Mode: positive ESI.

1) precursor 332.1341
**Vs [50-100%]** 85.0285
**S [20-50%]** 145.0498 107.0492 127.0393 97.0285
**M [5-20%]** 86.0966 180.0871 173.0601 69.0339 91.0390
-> C14H22NO8+; most likely C14H18O8 as [M+NH4]+. No structure assigned. Likely class: Organooxygen compounds. Confidence 0.97. Retention time: 0.7 min.
Peak assignments: m/z 180.0871 C6H14NO5+ | m/z 173.0601 C11H9O2+ | m/z 145.0498 C6H9O4+ | m/z 127.0393 C6H7O3+ | m/z 107.0492 C7H7O+ | m/z 97.0285 C5H5O2+ | m/z 91.0390 C3H7O3+ | m/z 85.0285 C4H5O2+ | m/z 69.0339 C4H5O+
Structure candidates for C14H18O8 [M+NH4]+, most likely first: 14% O=C(O)Cc1ccc(OC2OC(CO)C(O)C(O)C2O)cc1 | 3% 2-Hydroxyphenylacetic acid O-b-glucoside, O=C(O)Cc1ccccc1OC1OC(CO)C(O)C(O)C1O | 83% something else

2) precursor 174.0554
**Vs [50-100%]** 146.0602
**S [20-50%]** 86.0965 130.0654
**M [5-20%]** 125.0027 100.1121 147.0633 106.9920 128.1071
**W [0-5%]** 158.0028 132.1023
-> C10H8NO2+; most likely C10H7NO2 as [M+H]+. No structure assigned. Confidence 0.92. Retention time: 2.4 min.
Peak assignments: m/z 146.0602 C9H8NO+ loss of CO | m/z 130.0654 C9H8N+ loss of CO2
Structure candidates for C10H7NO2 [M+H]+, most likely first: 40% 2-quinolinecarboxylic acid, O=C(O)c1ccc2ccccc2n1 | 60% something else

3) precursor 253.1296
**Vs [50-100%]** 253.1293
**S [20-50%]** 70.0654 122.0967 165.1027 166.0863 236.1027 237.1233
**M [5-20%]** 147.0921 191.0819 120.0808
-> C11H17N4O3+; most likely C11H16N4O3 as [M+H]+. No structure assigned. Confidence 0.77. Retention time: 0.7 min.
Peak assignments: m/z 253.1293 C11H17N4O3+ (precursor) | m/z 236.1027 C11H14N3O3+ loss of NH3 | m/z 191.0819 C10H11N2O2+ loss of CH6N2O | m/z 166.0863 C9H12NO2+ loss of C2H5N3O | m/z 165.1027 C9H13N2O+ loss of C2H4N2O2 | m/z 147.0921 C9H11N2+ | m/z 122.0967 C8H12N+ | m/z 120.0808 C8H10N+ | m/z 70.0654 C4H8N+

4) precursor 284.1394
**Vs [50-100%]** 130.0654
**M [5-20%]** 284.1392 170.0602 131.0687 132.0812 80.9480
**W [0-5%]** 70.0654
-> cyclo(L-Trp-L-Pro), C16H17N3O2, [M+H]+, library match (level 2). SMILES O=C1NC(Cc2c[nH]c3ccccc23)C(=O)N2CCCC12 No standard was run, so an isomer is possible. Compound class: Organic acids and derivatives > Carboxylic acids and derivatives. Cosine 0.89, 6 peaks. Retention time: 2.9 min.
Peak assignments: m/z 284.1392 C16H18N3O2+ (precursor) | m/z 170.0602 C11H8NO+ | m/z 132.0812 C9H10N+ from *Cc1c[nH]c2ccccc12 | m/z 130.0654 C9H8N+ indolylmethyl (quinolinium)

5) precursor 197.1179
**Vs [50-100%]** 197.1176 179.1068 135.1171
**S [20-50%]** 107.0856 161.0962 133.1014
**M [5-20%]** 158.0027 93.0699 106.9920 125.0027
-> Tentative: Loliolide (C11H16O3, [M+H]+), CC1(C)CC(O)CC2(C)OC(=O)C=C12, or a close isomer. Retention time: 2.8 min.
Peak assignments: m/z 197.1176 C11H17O3+ (precursor) | m/z 179.1068 C11H15O2+ loss of H2O | m/z 161.0962 C11H13O+ loss of 2 H2O | m/z 135.1171 C10H15+ loss of CH2O3 | m/z 133.1014 C10H13+ loss of CH2O2 + H2O | m/z 107.0856 C8H11+ loss of C3H6O3 | m/z 93.0699 C7H9+

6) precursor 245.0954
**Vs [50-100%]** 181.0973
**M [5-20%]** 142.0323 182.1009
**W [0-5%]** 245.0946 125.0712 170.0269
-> Ion formula C10H17N2O3S+; adduct and structure open. Confidence 0.93. Retention time: 0.5 min.
Peak assignments: m/z 245.0946 C10H17N2O3S+ (precursor) | m/z 181.0973 C9H13N2O2+ loss of CH4OS | m/z 142.0323 C6H8NOS+ | m/z 125.0712 C6H9N2O+
Structure candidates for C10H16N2O3S [M+H]+, most likely first: 10% Cyclo(L-Pro-OMet), C[S+]([O-])CCC1NC(=O)C2CCCN2C1=O | 90% something else

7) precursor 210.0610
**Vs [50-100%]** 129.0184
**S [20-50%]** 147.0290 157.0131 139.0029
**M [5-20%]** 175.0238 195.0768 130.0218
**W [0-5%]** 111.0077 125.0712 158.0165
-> [M+NH4]+ of Citric acid (C6H8O7); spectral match. OC(=O)C(O)(CC(=O)O)CC(=O)O. (Organic acids and derivatives / Carboxylic acids and derivatives). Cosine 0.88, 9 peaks. Retention time: 0.3 min.
Peak assignments: m/z 175.0238 C6H7O6+ loss of H2O + NH3 | m/z 157.0131 C6H5O5+ loss of 2 H2O + NH3 | m/z 147.0290 C5H7O5+ loss of CH5NO2 | m/z 129.0184 C5H5O4+ loss of CH7NO3 | m/z 111.0077 C5H3O3+ loss of CH9NO4

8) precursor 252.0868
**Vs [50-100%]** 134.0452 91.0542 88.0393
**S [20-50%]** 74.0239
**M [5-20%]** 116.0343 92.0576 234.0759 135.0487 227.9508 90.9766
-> C12H13NO5, seen as [M+H]+. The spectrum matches Phenylacetylaspartic acid, O=C(O)CC(NC(=O)Cc1ccccc1)C(=O)O (MSI level 2). Stereochemistry is not determined. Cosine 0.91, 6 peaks. Retention time: 2.2 min.
Peak assignments: m/z 234.0759 C12H12NO4+ loss of H2O | m/z 134.0452 C4H8NO4+ from *NC(CC(=O)O)C(=O)O | m/z 116.0343 C4H6NO3+ | m/z 91.0542 C7H7+ benzyl/tropylium | m/z 88.0393 C3H6NO2+ | m/z 74.0239 C2H4NO2+

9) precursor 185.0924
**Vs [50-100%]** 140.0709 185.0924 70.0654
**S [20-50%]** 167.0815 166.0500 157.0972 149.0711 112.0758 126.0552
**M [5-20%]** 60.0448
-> Ion formula C8H13N2O3+; adduct and structure open. Confidence 0.99. Retention time: 0.4 min.
Peak assignments: m/z 185.0924 C8H13N2O3+ (precursor) | m/z 167.0815 C8H11N2O2+ loss of H2O | m/z 157.0972 C7H13N2O2+ loss of CO | m/z 149.0711 C8H9N2O+ loss of 2 H2O | m/z 140.0709 C7H10NO2+ loss of CH3NO | m/z 126.0552 C6H8NO2+ loss of C2H5NO | m/z 112.0758 C6H10NO+ loss of C2H3NO2 | m/z 70.0654 C4H8N+ | m/z 60.0448 C2H6NO+

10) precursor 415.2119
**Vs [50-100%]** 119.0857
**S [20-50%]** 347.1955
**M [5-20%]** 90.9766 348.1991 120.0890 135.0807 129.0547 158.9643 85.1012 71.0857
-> Ion formula C24H31O6+; adduct and structure open. Confidence 0.96. Retention time: 6.3 min.
Peak assignments: m/z 135.0807 C9H11O+ | m/z 129.0547 C6H9O3+ | m/z 119.0857 C9H11+ | m/z 85.1012 C6H13+ | m/z 71.0857 C5H11+
Structure candidates for C24H30O6 [M+H]+, most likely first: 10% Austinoneol, C=C1C2(C)CC3=C(C)C4(C=CC(=O)OC4(C)C)CCC3(C)C1(C(=O)OC)C(=O)C2O | 90% something else

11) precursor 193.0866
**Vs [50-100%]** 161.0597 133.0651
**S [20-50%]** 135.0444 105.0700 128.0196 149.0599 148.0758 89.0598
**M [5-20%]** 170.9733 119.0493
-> Ion formula C11H13O3+; adduct and structure open. Confidence 1.00. Retention time: 2.6 min.
Peak assignments: m/z 161.0597 C10H9O2+ loss of CH4O | m/z 149.0599 C9H9O2+ loss of C2H4O | m/z 135.0444 C8H7O2+ loss of C3H6O | m/z 133.0651 C9H9O+ loss of C2H4O2 | m/z 119.0493 C8H7O+ loss of C3H6O2 | m/z 105.0700 C8H9+ loss of C3H4O3

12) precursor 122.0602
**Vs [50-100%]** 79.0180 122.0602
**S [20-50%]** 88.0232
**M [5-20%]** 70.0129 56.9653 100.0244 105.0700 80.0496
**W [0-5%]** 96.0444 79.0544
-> Ion formula C7H8NO+; adduct and structure open. Confidence 1.00. Retention time: 1.3 min.
Peak assignments: m/z 122.0602 C7H8NO+ (precursor) | m/z 96.0444 C5H6NO+ loss of C2H2 | m/z 80.0496 C5H6N+ loss of C2H2O | m/z 79.0544 C6H7+ loss of HNCO | m/z 79.0180 C5H3O+ loss of C2H5N

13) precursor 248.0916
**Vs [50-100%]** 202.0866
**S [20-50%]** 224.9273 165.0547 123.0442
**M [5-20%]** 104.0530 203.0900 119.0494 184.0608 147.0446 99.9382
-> C13H14NO4+; most likely C13H13NO4 as [M+H]+. No structure assigned. Confidence 0.95. Retention time: 1.4 min.
Peak assignments: m/z 202.0866 C12H12NO2+ loss of CH2O2 | m/z 184.0608 C8H10NO4+ loss of C5H4 | m/z 165.0547 C9H9O3+ loss of C4H5NO | m/z 147.0446 C9H7O2+ | m/z 123.0442 C7H7O2+ | m/z 119.0494 C8H7O+
Structure candidates for C13H13NO4 [M+H]+, most likely first: 40% 2-(but-2-ynoylamino)-3-(4-hydroxyphenyl)propanoic acid, CC#CC(=O)NC(Cc1ccc(O)cc1)C(=O)O | 60% something else

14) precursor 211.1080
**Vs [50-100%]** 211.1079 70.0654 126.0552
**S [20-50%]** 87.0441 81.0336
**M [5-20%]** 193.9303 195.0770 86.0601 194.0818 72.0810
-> Ion formula C10H15N2O3+; adduct and structure open. Confidence 0.98. Retention time: 0.5 min.
Peak assignments: m/z 211.1079 C10H15N2O3+ (precursor) | m/z 195.0770 C9H11N2O3+ loss of CH4 | m/z 194.0818 C10H12NO3+ loss of NH3 | m/z 126.0552 C6H8NO2+ loss of C4H7NO | m/z 87.0441 C4H7O2+ | m/z 86.0601 C4H8NO+ | m/z 81.0336 C5H5O+ | m/z 72.0810 C4H10N+ | m/z 70.0654 C4H8N+

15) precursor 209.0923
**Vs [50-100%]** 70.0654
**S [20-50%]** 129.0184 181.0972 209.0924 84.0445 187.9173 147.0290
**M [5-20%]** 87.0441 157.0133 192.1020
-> Ion formula C10H13N2O3+; adduct and structure open. Confidence 0.92. Retention time: 0.6 min.
Peak assignments: m/z 209.0924 C10H13N2O3+ (precursor) | m/z 181.0972 C9H13N2O2+ loss of CO | m/z 87.0441 C4H7O2+ | m/z 84.0445 C4H6NO+ | m/z 70.0654 C4H8N+

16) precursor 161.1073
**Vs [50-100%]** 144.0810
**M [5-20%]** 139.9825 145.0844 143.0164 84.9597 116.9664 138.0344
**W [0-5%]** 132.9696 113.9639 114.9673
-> C10H13N2+; most likely C10H12N2 as [M+H]+. No structure assigned. Likely class: Indoles and derivatives. Confidence 0.96. Retention time: 1.4 min.
Peak assignments: m/z 144.0810 C10H10N+ loss of NH3
Structure candidates for C10H12N2 [M+H]+, most likely first: 37% Tryptamine, NCCc1c[nH]c2ccccc12 | 3% 1-(1H-indol-3-yl)ethanamine, CC(N)c1c[nH]c2ccccc12 | 60% something else

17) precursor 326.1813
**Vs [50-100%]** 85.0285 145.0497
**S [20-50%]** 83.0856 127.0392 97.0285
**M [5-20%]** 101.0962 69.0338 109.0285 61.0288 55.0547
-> C13H28NO8+; most likely C13H24O8 as [M+NH4]+. No structure assigned. Likely class: Fatty Acyls. Confidence 0.97. Retention time: 2.5 min.
Peak assignments: m/z 145.0497 C6H9O4+ | m/z 127.0392 C6H7O3+ | m/z 109.0285 C6H5O2+ | m/z 101.0962 C6H13O+ | m/z 97.0285 C5H5O2+ | m/z 85.0285 C4H5O2+ | m/z 83.0856 C6H11+ | m/z 69.0338 C4H5O+ | m/z 61.0288 C2H5O2+ | m/z 55.0547 C4H7+

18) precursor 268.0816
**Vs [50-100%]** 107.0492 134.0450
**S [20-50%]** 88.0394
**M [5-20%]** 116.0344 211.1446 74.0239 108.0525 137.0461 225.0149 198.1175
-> C12H14NO6+; most likely C12H13NO6 as [M+H]+. No structure assigned. Likely class: Carboxylic acids and derivatives. Confidence 0.97. Retention time: 0.9 min.
Peak assignments: m/z 134.0450 C4H8NO4+ | m/z 116.0344 C4H6NO3+ | m/z 107.0492 C7H7O+ | m/z 88.0394 C3H6NO2+ | m/z 74.0239 C2H4NO2+
Structure candidates for C12H13NO6 [M+H]+, most likely first: 21% 2-[[2-(4-hydroxyphenyl)acetyl]amino]butanedioic acid, O=C(O)CC(NC(=O)Cc1ccc(O)cc1)C(=O)O (in silico) | 79% something else

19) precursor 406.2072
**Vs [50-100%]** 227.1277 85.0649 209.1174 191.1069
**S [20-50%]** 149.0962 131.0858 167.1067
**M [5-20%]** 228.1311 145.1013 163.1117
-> Tentative: 12:4+3O fatty acyl hexoside (C18H28O9, [M+NH4]+), O=C(O)CC1CCC(=O)C1CC=CCCOC1OC(CO)C(O)C(O)C1O, or a close isomer. (Lipids and lipid-like molecules > Fatty Acyls). Retention time: 2.4 min.
Peak assignments: m/z 227.1277 C12H19O4+ | m/z 209.1174 C12H17O3+ | m/z 191.1069 C12H15O2+ | m/z 167.1067 C10H15O2+ | m/z 163.1117 C11H15O+ | m/z 149.0962 C10H13O+ | m/z 145.1013 C11H13+ | m/z 131.0858 C10H11+ | m/z 85.0649 C5H9O+

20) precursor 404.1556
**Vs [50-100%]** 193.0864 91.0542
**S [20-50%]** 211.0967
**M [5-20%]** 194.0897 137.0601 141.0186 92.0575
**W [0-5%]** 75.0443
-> C17H26NO10+; most likely C17H22O10 as [M+NH4]+. No structure assigned. Likely class: Organooxygen compounds. Confidence 0.99. Retention time: 2.6 min.
Peak assignments: m/z 211.0967 C11H15O4+ | m/z 193.0864 C11H13O3+ | m/z 141.0186 C6H5O4+ | m/z 137.0601 C8H9O2+ | m/z 91.0542 C7H7+
Structure candidates for C17H22O10 [M+NH4]+, most likely first: 7% O=C(Cc1ccccc1)OCC(CO)OC1OC(C(=O)O)C(O)C(O)C1O (in silico) | 4% O=C(Cc1ccccc1)OCC(O)COC1OC(C(=O)O)C(O)C(O)C1O (in silico) | 89% something else

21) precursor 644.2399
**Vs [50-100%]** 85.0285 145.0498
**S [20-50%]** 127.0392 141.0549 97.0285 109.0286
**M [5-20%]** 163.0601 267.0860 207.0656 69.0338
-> Ion formula C25H42NO18+; adduct and structure open. Confidence 1.00. Retention time: 0.4 min.
Peak assignments: m/z 267.0860 C13H15O6+ | m/z 207.0656 C11H11O4+ | m/z 163.0601 C6H11O5+ | m/z 145.0498 C6H9O4+ | m/z 141.0549 C7H9O3+ | m/z 127.0392 C6H7O3+ | m/z 109.0286 C6H5O2+ | m/z 97.0285 C5H5O2+ | m/z 85.0285 C4H5O2+ | m/z 69.0338 C4H5O+

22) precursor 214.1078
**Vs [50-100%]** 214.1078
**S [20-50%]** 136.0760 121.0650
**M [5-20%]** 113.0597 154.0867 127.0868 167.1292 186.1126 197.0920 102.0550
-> Ion formula C10H16NO4+; adduct and structure open. Confidence 0.99. Retention time: 0.5 min.
Peak assignments: m/z 214.1078 C10H16NO4+ (precursor) | m/z 186.1126 C9H16NO3+ loss of CO | m/z 154.0867 C8H12NO2+ loss of C2H4O2 | m/z 136.0760 C8H10NO+ loss of C2H6O3 | m/z 121.0650 C8H9O+ loss of C2H7NO3 | m/z 113.0597 C6H9O2+ | m/z 102.0550 C4H8NO2+

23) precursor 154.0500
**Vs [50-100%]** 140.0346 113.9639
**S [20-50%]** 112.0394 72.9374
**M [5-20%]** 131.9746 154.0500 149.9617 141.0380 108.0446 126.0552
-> C7H8NO3+; most likely C7H7NO3 as [M+H]+. No structure assigned. Confidence 0.94. Retention time: 1.6 min.
Peak assignments: m/z 154.0500 C7H8NO3+ (precursor) | m/z 140.0346 C6H6NO3+ loss of CH2 | m/z 126.0552 C6H8NO2+ loss of CO | m/z 112.0394 C5H6NO2+ loss of C2H2O | m/z 108.0446 C6H6NO+ loss of CH2O2
Structure candidates for C7H7NO3 [M+H]+, most likely first: 7% methyl 5-hydroxypyridine-2-carboxylate, COC(=O)c1ccc(O)cn1 | 5% methyl 3-hydroxypyridine-2-carboxylate, COC(=O)c1ncccc1O | 88% something else

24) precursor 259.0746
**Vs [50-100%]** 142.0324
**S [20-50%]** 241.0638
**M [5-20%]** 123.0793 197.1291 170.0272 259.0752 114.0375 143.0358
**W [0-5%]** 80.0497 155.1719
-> C10H15N2O4S+; most likely C10H14N2O4S as [M+H]+. No structure assigned. Likely class: Carboxylic acids and derivatives. Confidence 0.95. Retention time: 1.4 min.
Peak assignments: m/z 259.0752 C10H15N2O4S+ (precursor) | m/z 241.0638 C10H13N2O3S+ loss of H2O | m/z 170.0272 C7H8NO2S+ loss of C3H7NO2 | m/z 142.0324 C6H8NOS+ | m/z 114.0375 C5H8NS+ | m/z 80.0497 C5H6N+

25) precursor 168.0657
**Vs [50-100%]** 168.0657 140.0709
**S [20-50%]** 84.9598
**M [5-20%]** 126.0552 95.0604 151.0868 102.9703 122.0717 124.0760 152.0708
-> Ion formula C8H10NO3+; adduct and structure open. Confidence 0.98. Retention time: 0.5 min.
Peak assignments: m/z 168.0657 C8H10NO3+ (precursor) | m/z 140.0709 C7H10NO2+ loss of CO | m/z 126.0552 C6H8NO2+ loss of C2H2O | m/z 124.0760 C7H10NO+ loss of CO2

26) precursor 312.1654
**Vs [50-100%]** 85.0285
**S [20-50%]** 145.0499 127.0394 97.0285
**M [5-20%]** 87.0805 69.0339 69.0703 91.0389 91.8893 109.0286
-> C12H26NO8+; most likely C12H22O8 as [M+NH4]+. No structure assigned. Confidence 0.96. Retention time: 1.6 min.
Peak assignments: m/z 145.0499 C6H9O4+ | m/z 127.0394 C6H7O3+ | m/z 109.0286 C6H5O2+ | m/z 97.0285 C5H5O2+ | m/z 91.0389 C3H7O3+ | m/z 87.0805 C5H11O+ | m/z 85.0285 C4H5O2+ | m/z 69.0703 C5H9+ | m/z 69.0339 C4H5O+

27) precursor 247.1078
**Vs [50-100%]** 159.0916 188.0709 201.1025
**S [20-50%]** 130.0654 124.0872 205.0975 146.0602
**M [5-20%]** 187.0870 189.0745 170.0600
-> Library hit: N-Acetyltryptophan; C13H14N2O3; [M+H]+; CC(=O)NC(Cc1c[nH]c2ccccc12)C(=O)O. Compound class: Carboxylic acids and derivatives. Retention time: 2.8 min.
Peak assignments: m/z 205.0975 C11H13N2O2+ loss of C2H2O | m/z 201.1025 C12H13N2O+ loss of CH2O2 | m/z 188.0709 C11H10NO2+ from *C(Cc1c[nH]c2ccccc12)C(=O)O | m/z 187.0870 C11H11N2O+ loss of C2H4O2 | m/z 170.0600 C11H8NO+ loss of C2H7NO2 | m/z 159.0916 C10H11N2+ tryptophan immonium | m/z 146.0602 C9H8NO+ | m/z 130.0654 C9H8N+ indolylmethyl (quinolinium)

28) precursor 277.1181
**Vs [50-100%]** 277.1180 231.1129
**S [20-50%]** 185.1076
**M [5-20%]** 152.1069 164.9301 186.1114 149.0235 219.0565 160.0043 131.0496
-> C14H17N2O4+; most likely C14H16N2O4 as [M+H]+. No structure assigned. Confidence 0.87. Retention time: 0.8 min.
Peak assignments: m/z 277.1180 C14H17N2O4+ (precursor) | m/z 231.1129 C13H15N2O2+ loss of CH2O2 | m/z 185.1076 C12H13N2+ loss of C2H4O4 | m/z 152.1069 C9H14NO+ | m/z 149.0235 C8H5O3+ | m/z 131.0496 C9H7O+

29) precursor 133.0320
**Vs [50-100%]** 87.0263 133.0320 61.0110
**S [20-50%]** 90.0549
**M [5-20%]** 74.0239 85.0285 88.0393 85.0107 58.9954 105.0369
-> C5H9O2S+; most likely C5H8O2S as [M+H]+. No structure assigned. Confidence 0.90. Retention time: 0.3 min.
Peak assignments: m/z 133.0320 C5H9O2S+ (precursor) | m/z 105.0369 C4H9OS+ loss of CO | m/z 87.0263 C4H7S+ loss of CH2O2 | m/z 85.0285 C4H5O2+ loss of CH4S | m/z 85.0107 C4H5S+ loss of CH4O2 | m/z 61.0110 C2H5S+ loss of C3H4O2 | m/z 58.9954 C2H3S+ loss of C3H6O2
Structure candidates for C5H8O2S [M+H]+, most likely first: 42% 3-methylsulfanyloxolan-2-one, CSC1CCOC1=O | 58% something else

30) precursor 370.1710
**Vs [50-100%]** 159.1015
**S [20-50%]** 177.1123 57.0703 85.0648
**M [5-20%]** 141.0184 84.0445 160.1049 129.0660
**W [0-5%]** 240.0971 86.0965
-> C14H28NO10+; most likely C14H24O10 as [M+NH4]+. No structure assigned. Confidence 0.96. Retention time: 2.3 min.
Peak assignments: m/z 177.1123 C8H17O4+ | m/z 159.1015 C8H15O3+ | m/z 141.0184 C6H5O4+ | m/z 85.0648 C5H9O+ | m/z 57.0703 C4H9+

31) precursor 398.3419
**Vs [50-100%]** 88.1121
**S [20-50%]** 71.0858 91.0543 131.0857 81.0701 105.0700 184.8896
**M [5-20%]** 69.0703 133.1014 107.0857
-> Level 3: C27H43NO | [M+H]+ | *NCCCCC with * = one 22:6 acyl chain or isomer. The chain is known only by its carbons and double bonds. Retention time: 7.0 min.
Peak assignments: m/z 133.1014 C10H13+ | m/z 131.0857 C10H11+ | m/z 107.0857 C8H11+ | m/z 105.0700 C8H9+ | m/z 91.0543 C7H7+ | m/z 88.1121 C5H14N+ | m/z 81.0701 C6H9+ | m/z 71.0858 C5H11+ | m/z 69.0703 C5H9+

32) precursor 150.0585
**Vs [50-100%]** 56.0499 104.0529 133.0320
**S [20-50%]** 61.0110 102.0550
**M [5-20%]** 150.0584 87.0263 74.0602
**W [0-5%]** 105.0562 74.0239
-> Methionine, C5H11NO2S, [M+H]+, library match (level 2). SMILES CSCCC(N)C(=O)O A positional isomer or stereoisomer could give the same spectrum. (Carboxylic acids and derivatives). Retention time: 0.3 min.
Peak assignments: m/z 150.0584 C5H12NO2S+ (precursor) | m/z 133.0320 C5H9O2S+ loss of NH3 | m/z 104.0529 C4H10NS+ loss of CH2O2 | m/z 102.0550 C4H8NO2+ loss of CH4S | m/z 87.0263 C4H7S+ loss of CH5NO2 | m/z 74.0602 C3H8NO+ loss of C2H4OS | m/z 74.0239 C2H4NO2+ loss of C3H8S | m/z 61.0110 C2H5S+ loss of C3H7NO2 | m/z 56.0499 C3H6N+ loss of C2H6O2S

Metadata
Species: Mus musculus
Instrument: Q Exactive
This injection: a blank or control run
Material: feces
Dataset: Mono-Colonized GF Reporter Mice
